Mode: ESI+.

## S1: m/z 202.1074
pic 73.0290 / 100 "C3H5O2+",
pic 84.0812 / 3,
pic 130.0863 / 47 "C6H12NO2+",
pic 156.1016 / 2,
pic 161.0817 / 4 "C7H13O4+",
pic 202.1073 / 43 "C9H16NO4+ precursor"
Result: Composition C9H16NO4+; not identified further. Class: Carboxylic acids and derivatives. (p = 0.99). Retention time: 12.2 min.

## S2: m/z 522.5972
pic 57.0705 / 16 "C4H9+",
pic 58.0652 / 4 "C3H8N+",
pic 58.0680 / 2,
pic 63.9475 / 2,
pic 71.0862 / 13 "C5H11+",
pic 85.1020 / 5 "C6H13+",
pic 87.8788 / 2,
pic 221.1501 / 2,
pic 270.3138 / 2,
pic 303.3307 / 4,
pic 331.7324 / 2,
pic 380.9045 / 2,
pic 522.5970 / 100 "C36H76N+ precursor"
Result: Composition C36H76N+; not identified further. Class: Organonitrogen compounds. (p = 0.99). Retention time: 12.2 min.
Candidates for C36H75N [M+H]+, with the chance of each: N,N-dimethyltetratriacontan-1-amine, CCCCCCCCCCCCCCCCCCCCCCCCCCCCCCCCCCN(C)C 16% | N-methylpentatriacontan-1-amine, CCCCCCCCCCCCCCCCCCCCCCCCCCCCCCCCCCCNC 6% | N,N-Didodecyl-1-dodecanamine, CCCCCCCCCCCCN(CCCCCCCCCCCC)CCCCCCCCCCCC 6% | hexatriacontan-1-amine, CCCCCCCCCCCCCCCCCCCCCCCCCCCCCCCCCCCCN 6% | something else 66%

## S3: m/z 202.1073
pic 73.0290 / 100 "C3H5O2+",
pic 84.0812 / 3,
pic 130.0864 / 41 "C6H12NO2+",
pic 156.1016 / 3,
pic 161.0822 / 2,
pic 202.1074 / 36 "C9H16NO4+ precursor"
Result: Composition C9H16NO4+; not identified further. (p = 0.99). Retention time: 12.3 min.

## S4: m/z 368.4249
pic 57.0706 / 3 "C4H9+",
pic 60.0813 / 13 "C3H10N+",
pic 179.0754 / 3,
pic 303.3272 / 5,
pic 364.6757 / 3,
pic 368.4251 / 100 "C25H54N+ precursor"
Result: Composition C25H54N+; not identified further. Class: Organonitrogen compounds. (p = 0.94). Retention time: 12.3 min.
Candidates for C25H54N [M]+, with the chance of each: docosyl(trimethyl)azanium, CCCCCCCCCCCCCCCCCCCCCC[N+](C)(C)C 28% | something else 72%

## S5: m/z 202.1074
pic 73.0290 / 100 "C3H5O2+",
pic 84.0813 / 4,
pic 130.0864 / 43 "C6H12NO2+",
pic 156.1022 / 3,
pic 161.0822 / 3,
pic 202.1076 / 37 "C9H16NO4+ precursor"
Result: Composition C9H16NO4+; not identified further. Class: Carboxylic acids and derivatives. (p = 0.99). Retention time: 12.3 min.

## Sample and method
Source given for the study: environmental samples
Mass spectrometer: Q Exactive HF
Preparation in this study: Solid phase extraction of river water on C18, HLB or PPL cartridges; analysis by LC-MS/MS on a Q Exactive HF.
Run details: extract: HLB solid phase extraction; material: river water dissolved organic matter
Title: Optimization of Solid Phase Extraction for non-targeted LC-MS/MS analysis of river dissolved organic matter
